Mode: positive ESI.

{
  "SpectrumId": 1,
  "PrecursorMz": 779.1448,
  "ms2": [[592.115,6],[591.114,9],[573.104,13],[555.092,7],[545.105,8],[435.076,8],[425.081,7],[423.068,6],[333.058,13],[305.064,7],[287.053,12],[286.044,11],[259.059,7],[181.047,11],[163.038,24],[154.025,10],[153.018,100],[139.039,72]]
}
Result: Unknown. RT 172 s.

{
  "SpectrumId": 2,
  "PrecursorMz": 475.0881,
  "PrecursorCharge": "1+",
  "ms2": [[429.173,3],[307.074,4],[306.067,8],[305.065,47,"C15H13O7+"],[277.070,12,"C14H13O6+"],[275.021,5],[179.033,4],[163.040,3],[155.034,26,"C7H7O4+"],[154.023,12],[153.018,100,"C7H5O4+"],[151.038,29,"C8H7O3+"],[139.039,31,"C7H7O3+"],[127.039,8,"C6H7O3+"]]
}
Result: Likely formula C22H18O12 ([M+H]+, ion C22H19O12+). RT 182 s.
Structure candidates for C22H18O12 [M+H]+, most likely first: O=C(OC1C(O)c2c(O)cc(O)cc2OC1c1cc(O)c(O)c(O)c1)c1cc(O)c(O)c(O)c1 (in silico): 11% | O=C(OC1c2c(O)cc(O)cc2OC(c2cc(O)c(O)c(O)c2)C1O)c1cc(O)c(O)c(O)c1 (in silico): 7% | O=C(OC1(O)Cc2c(O)cc(O)cc2OC1c1cc(O)c(O)c(O)c1)c1cc(O)c(O)c(O)c1: 3% | none of these: 79%

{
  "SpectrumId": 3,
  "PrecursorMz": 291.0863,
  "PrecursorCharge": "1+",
  "ms2": [[207.065,16,"C11H11O4+ (loss of C4H4O2)"],[189.055,4,"C11H9O3+"],[179.071,7,"C10H11O3+"],[177.055,2,"C10H9O3+"],[165.055,9,"C9H9O3+"],[163.040,3,"C9H7O3+"],[161.060,16,"C10H9O2+"],[153.055,2,"C8H9O3+"],[151.040,3,"C8H7O3+"],[148.047,3],[147.044,29,"C9H7O2+"],[143.049,4,"C10H7O+"],[140.042,7],[139.039,100,"C7H7O3+"],[135.044,2,"C8H7O2+"],[124.049,3],[123.045,62,"C7H7O2+"],[119.049,6,"C8H7O+"]]
}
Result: Level 2: epicatechin | C15H14O6 | [M+H]+ | Oc1cc(O)c2c(c1)OC(c1ccc(O)c(O)c1)C(O)C2 The spectrum does not separate it from 3`,4,4`,5,7-Pentahydroxyflavan (Oc1cc(O)c2c(c1)OC(c1ccc(O)c(O)c1)CC2O). Compound class: Phenylpropanoids and polyketides > Flavonoids. RT 183 s.

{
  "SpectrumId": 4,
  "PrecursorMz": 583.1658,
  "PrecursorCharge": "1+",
  "ms2": [[411.093,43,"C18H19O11+"],[409.092,25],[393.083,66,"C18H17O10+"],[379.084,27],[375.071,41,"C18H15O9+"],[363.073,50],[345.060,44,"C17H13O8+"],[315.049,44],[309.061,59,"C14H13O8+"],[291.050,49,"C14H11O7+"],[285.041,22,"C15H9O6+"],[271.062,29],[261.039,52,"C13H9O6+"],[247.061,22,"C13H11O5+"],[231.029,20,"C12H7O5+"],[163.039,42,"C9H7O3+"],[139.039,21,"C7H7O3+"],[121.029,100,"C7H5O2+"]]
}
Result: Likely formula C26H30O15 ([M+H]+, ion C26H31O15+). RT 190 s.
Structure candidates for C26H30O15 [M+H]+, most likely first: O=C(CC(=O)c1c(O)c(C2OCC(O)C(O)C2O)c(O)c(C2OC(CO)C(O)C(O)C2O)c1O)c1ccc(O)cc1: 12% | none of these: 88%

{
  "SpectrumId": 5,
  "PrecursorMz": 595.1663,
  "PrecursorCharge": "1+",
  "ms2": [[559.145,24,"C27H27O13+ (loss of 2 H2O)"],[541.135,23,"C27H25O12+ (loss of 3 H2O)"],[481.113,32,"C25H21O10+"],[475.119,22],[457.113,76,"C23H21O10+"],[439.103,57],[427.103,37,"C22H19O9+"],[421.092,50],[409.093,58],[403.082,37],[391.084,37],[379.083,87],[355.081,65,"C19H15O7+"],[349.073,28],[337.071,63,"C19H13O6+"],[325.071,100,"C18H13O6+"],[307.060,24,"C18H11O5+"],[295.060,29,"C17H11O5+"]]
}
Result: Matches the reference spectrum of Vicenin 2. Formula C27H30O15, ion [M+H]+, structure O=c1cc(-c2ccc(O)cc2)oc2c(C3OC(CO)C(O)C(O)C3O)c(O)c(C3OC(CO)C(O)C(O)C3O)c(O)c12. Ambiguous: 5,7-dihydroxy-3-(4-hydroxyphenyl)-6,8-bis[3,4,5-trihydroxy-6-(hydroxymethyl)oxan-2-yl]chromen-4-one (O=c1c(-c2ccc(O)cc2)coc2c(C3OC(CO)C(O)C(O)C3O)c(O)c(C3OC(CO)C(O)C(O)C3O)c(O)c12) fits too. Class: Flavonoids. RT 201 s.

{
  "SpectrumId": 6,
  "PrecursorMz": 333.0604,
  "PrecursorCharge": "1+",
  "ms2": [[181.048,23],[164.041,7],[163.039,45,"C9H7O3+"],[154.022,8],[153.019,100,"C7H5O4+"],[151.038,12,"C8H7O3+"],[139.038,5]]
}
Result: Composition C16H13O8+; not identified further. RT 205 s.

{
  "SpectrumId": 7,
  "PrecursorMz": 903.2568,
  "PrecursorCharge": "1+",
  "ms2": [[456.155,2],[455.152,4],[450.108,6],[449.109,22,"C21H21O11+"],[310.101,10],[309.097,50,"C15H17O7+"],[304.054,4],[303.049,27],[293.099,3],[292.091,2],[291.086,19,"C15H15O6+"],[165.056,5],[153.018,3],[148.048,12],[147.044,100,"C9H7O2+"],[139.040,4,"C7H7O3+"],[129.054,8,"C6H9O3+"],[85.031,3]]
}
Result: Composition C42H47O22+; not identified further. Class: Flavonoids. RT 265 s.

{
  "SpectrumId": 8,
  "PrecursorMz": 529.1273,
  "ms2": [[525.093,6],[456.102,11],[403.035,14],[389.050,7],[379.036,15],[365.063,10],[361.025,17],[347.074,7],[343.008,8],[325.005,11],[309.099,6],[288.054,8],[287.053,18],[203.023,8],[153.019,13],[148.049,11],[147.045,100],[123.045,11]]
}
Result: No annotation. RT 269 s.

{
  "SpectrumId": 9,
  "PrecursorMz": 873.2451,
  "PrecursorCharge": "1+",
  "ms2": [[310.101,7],[309.097,42,"C15H17O7+"],[293.110,3],[291.085,12],[289.063,2],[288.059,15],[287.054,56],[279.085,3],[261.082,3,"C7H17O10+"],[201.048,3],[165.055,8,"C9H9O3+"],[153.014,2],[148.047,12],[147.044,100,"C9H7O2+"],[139.040,4],[129.056,6,"C6H9O3+"],[127.038,3]]
}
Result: Putatively camellikaempferoside A (C41H44O21, [M+H]+): CC1OC(OCC2OC(Oc3c(-c4ccc(O)cc4)oc4cc(O)cc(O)c4c3=O)C(OC(=O)C=Cc3ccc(O)cc3)C(OC3OCC(O)C(O)C3O)C2O)C(O)C(O)C1O A positional isomer or stereoisomer could give the same spectrum. Class: Phenylpropanoids and polyketides / Flavonoids. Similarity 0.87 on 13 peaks. RT 277 s.

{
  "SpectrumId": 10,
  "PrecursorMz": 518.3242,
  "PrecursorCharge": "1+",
  "ms2": [[518.325,26,"C26H49NO7P+ (precursor)"],[501.319,2],[500.313,4,"C26H47NO6P+ (loss of H2O)"],[336.261,1],[335.259,3],[258.110,3],[185.077,5],[184.073,100,"C5H15NO4P+"],[166.063,1],[125.000,5,"C2H6O4P+"],[105.109,1],[104.107,17,"C5H14NO+"],[86.098,3]]
}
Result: [M+H]+ of LPC 18:3, C26H48NO7P (rule-based lipid annotation). RT 389 s.

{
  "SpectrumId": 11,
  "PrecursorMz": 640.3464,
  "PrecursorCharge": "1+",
  "ms2": [[604.324,6,"C29H51NO10P+ (loss of 2 H2O)"],[557.307,11],[556.302,28,"C28H47NO8P+ (loss of CH8O4)"],[538.288,13],[527.087,4],[339.269,5,"C24H35O+"],[338.276,13],[337.273,100,"C21H37O3+"],[276.062,5,"C10H15NO6P+"],[250.042,4],[220.033,6],[206.104,14],[188.091,25,"C8H14NO4+"],[170.083,5],[152.072,10],[140.069,8],[122.061,7],[95.086,4,"C7H11+"]]
}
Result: Likely formula C29H54NO12P ([M+H]+, ion C29H55NO12P+). Class: Glycerophospholipids. RT 399 s.
Structure candidates for C29H54NO12P [M+H]+, most likely first: CCCCCC=CCC=CCCCCCCCC(=O)OCC(O)COP(=O)(O)OCCNCC1(O)OCC(O)C(O)C1O: 44% | CCCCCC=CCC=CCCCCCCCC(=O)OC(CO)COP(=O)(O)OCCNCC1(O)OCC(O)C(O)C1O: 27% | Hexosyl LPE 18:2, CCCCCC=CCC=CCCCCCCCC(=O)OC(CO)COP(=O)(O)OCCNC1OC(CO)C(O)C(O)C1O: 6% | none of these: 23%

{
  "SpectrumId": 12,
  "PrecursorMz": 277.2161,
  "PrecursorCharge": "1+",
  "ms2": [[277.216,7,"C18H29O2+ (precursor)"],[149.134,7],[147.115,13],[135.117,53,"C10H15+"],[133.102,21,"C10H13+"],[131.086,10,"C10H11+"],[121.101,42,"C9H13+"],[119.088,18],[109.101,10,"C8H13+"],[107.086,51,"C8H11+"],[105.070,26,"C8H9+"],[105.044,20],[95.086,24,"C7H11+"],[93.071,100,"C7H9+"],[91.055,45,"C7H7+"],[81.071,17],[79.056,42],[77.039,8,"C6H5+"]]
}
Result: Composition C18H29O2+; not identified further. Class: Fatty Acyls. RT 402 s.

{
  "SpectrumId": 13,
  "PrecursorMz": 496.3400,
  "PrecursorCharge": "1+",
  "ms2": [[496.341,22,"C24H51NO7P+ (precursor)"],[479.330,2],[478.331,5,"C24H49NO6P+ (loss of H2O)"],[313.275,6,"C19H37O3+"],[258.110,4],[186.077,1],[185.076,7],[184.073,100,"C5H15NO4P+"],[166.063,2],[125.000,8,"C2H6O4P+"],[105.110,2],[104.108,19,"C5H14NO+"],[86.098,2]]
}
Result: Lipid: LPC 16:0 (C24H50NO7P, [M+H]+). The spectrum gives chain length, not branching or attachment site. RT 420 s.

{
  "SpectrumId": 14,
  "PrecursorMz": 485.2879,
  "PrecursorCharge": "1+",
  "ms2": [[315.280,2],[314.278,24],[313.274,100,"C19H37O3+"],[313.201,1],[257.247,2],[247.058,2,"C6H16O8P+"],[239.238,3,"C16H31O+"],[173.021,5,"C3H10O6P+"],[155.011,12,"C3H8O5P+"],[123.118,1],[109.101,1,"C8H13+"],[98.985,6],[95.086,2],[85.103,1]]
}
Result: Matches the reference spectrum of LPG 16:0: C22H45O9P, ion [M+H]+. Branching and the place of the chain on the backbone are not determined. (lysophosphatidylglycerol). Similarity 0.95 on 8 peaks. RT 425 s.

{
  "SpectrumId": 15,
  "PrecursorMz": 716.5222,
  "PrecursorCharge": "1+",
  "ms2": [[578.530,3],[577.520,10,"C37H69O4+"],[576.508,45],[575.503,100,"C37H67O4+"],[337.277,4],[306.279,5,"C20H36NO+"],[263.238,5,"C18H31O+"],[239.234,6],[184.074,2],[133.101,2],[109.101,4,"C8H13+"]]
}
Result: phosphatidylethanolamine; PE 34:2; C39H74NO8P; [M+H]+. RT 572 s.

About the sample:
Source given for the study: food metagenome
MS platform: maXis
Sample metadata: method: dilution 5x; material: High Mountain Nilgiri
Study: GFOP - subsets - Qemistree
Repository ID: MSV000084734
